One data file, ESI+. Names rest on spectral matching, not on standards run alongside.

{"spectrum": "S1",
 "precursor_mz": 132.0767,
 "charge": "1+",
 "ms2": {"60.046": 0.19,"68.050": 0.03,"70.066": 0.04,"72.045": 0.03,"72.082": 0.03,"86.061": 0.25,"87.045": 0.17,"87.056": [0.02, "C3H7N2O+ (loss of CH3NO)"],"90.056": [1.00, "C3H8NO2+ (loss of CH2N2)"],"91.054": 0.02,"113.072": 0.13,"114.067": [0.02, "C4H8N3O+ (loss of H2O)"],"115.051": [0.03, "C4H7N2O2+ (loss of NH3)"],"132.077": [0.76, "precursor"]}}
Formula C4H9N3O2, ion [M+H]+. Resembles Creatine (CN(CC(=O)O)C(=N)N) but not peak for peak; possibly an isomer. (Carboxylic acids and derivatives). It comes off at 660 s.

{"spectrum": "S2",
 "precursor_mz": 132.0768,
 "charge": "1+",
 "ms2": {"60.045": 0.04,"60.057": 0.13,"69.071": 0.07,"72.045": [0.13, "C3H6NO+ (loss of CH4N2O)"],"72.056": 0.34,"72.078": 0.03,"72.082": 0.21,"86.061": 0.05,"88.040": 0.32,"88.077": 0.05,"90.056": [0.47, "C3H8NO2+ (loss of CH2N2)"],"96.081": 0.04,"114.067": [0.31, "C4H8N3O+ (loss of H2O)"],"114.092": 0.28,"115.051": [0.15, "C4H7N2O2+ (loss of NH3)"],"115.076": 0.05,"132.077": [1.00, "precursor"]}}
Tentative: 3-Guanidinopropionic acid (C4H9N3O2, [M+H]+), N=C(N)NCCC(=O)O, or a close isomer. It comes off at 707 s.

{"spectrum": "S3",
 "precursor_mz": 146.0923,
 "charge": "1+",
 "ms2": {"60.057": 0.09,"66.025": 0.01,"69.932": 0.01,"72.082": 0.06,"82.066": 0.06,"86.061": [0.31, "C4H8NO+ (loss of CH4N2O)"],"87.045": [0.48, "C4H7O2+ (*CCCC(=O)O)"],"101.017": 0.07,"103.040": 0.02,"104.071": [0.17, "C4H10NO2+ (loss of CH2N2)"],"111.056": [0.03, "C5H7N2O+ (loss of H2O + NH3)"],"112.113": 0.02,"123.965": 0.03,"128.071": 0.09,"128.082": [0.14, "C5H10N3O+ (loss of H2O)"],"129.066": [0.06, "C5H9N2O2+ (loss of NH3)"],"146.093": [1.00, "precursor"]}}
[M+H]+, C5H11N3O2, NC(N)=NCCCC(=O)O, 4-guanidinobutanoic acid [level 2]. Belongs to Organic acids and derivatives > Carboxylic acids and derivatives. It comes off at 686 s.

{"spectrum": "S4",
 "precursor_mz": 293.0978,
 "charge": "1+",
 "ms2": {"132.066": [0.25, "C5H10NO3+ (loss of C5H7NO5)"],"160.061": [1.00, "C6H10NO4+ (*CCN(CC(=O)O)CC(=O)O)"],"161.064": 0.04,"247.094": [0.05, "C9H15N2O6+ (loss of CH2O2)"],"293.099": [0.31, "precursor"]}}
Putatively EDTA (C10H16N2O8, [M+H]+): O=C(O)CN(CCN(CC(=O)O)CC(=O)O)CC(=O)O. It comes off at 867 s.

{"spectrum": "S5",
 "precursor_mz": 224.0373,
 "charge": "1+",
 "ms2": {"58.996": [0.02, "C2H3S+ (loss of C8H7NO3)"],"69.071": 0.05,"86.991": [0.01, "C3H3OS+ (loss of C7H7NO2)"],"105.002": [0.02, "C3H5O2S+ (loss of C7H5NO)"],"120.045": [0.40, "C7H6NO+ (loss of C3H4O2S)"],"120.996": 0.01,"121.048": 0.01,"149.024": 0.01,"178.033": [0.26, "C9H8NOS+ (loss of CH2O2)"],"207.070": 0.01,"212.888": 0.01,"224.038": [1.00, "precursor"]}}
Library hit: Dihydroaeruginoic acid; C10H9NO3S; [M+H]+; O=C(O)C1CSC(c2ccccc2O)=N1. It comes off at 419 s.

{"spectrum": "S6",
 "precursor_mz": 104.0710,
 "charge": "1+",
 "ms2": {"58.066": 0.05,"60.082": [0.03, "C3H10N+ (loss of CO2)"],"69.035": [0.20, "C4H5O+ (loss of H2O + NH3)"],"86.061": [0.31, "C4H8NO+ (loss of H2O)"],"87.045": [1.00, "C4H7O2+ (loss of NH3)"],"104.071": [0.08, "precursor"]}}
Putatively gamma-Aminobutyric acid (C4H9NO2, [M+H]+): NCCCC(=O)O The isomer 3-aminoisobutanoic acid (CC(CN)C(=O)O) fits about as well. Compound class: Organic acids and derivatives / Carboxylic acids and derivatives. It comes off at 706 s.

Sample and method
Organism or sample type: Geodermatophilaceae_bacterium
MS platform: Q Exactive
Preparation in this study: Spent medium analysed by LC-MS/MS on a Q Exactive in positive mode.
Method: Q Exactive, positive mode, LC-MS/MS
Material: spent medium
Strain: URHB0062
Treatment: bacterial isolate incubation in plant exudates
Project: Avena isolates exudates uptake
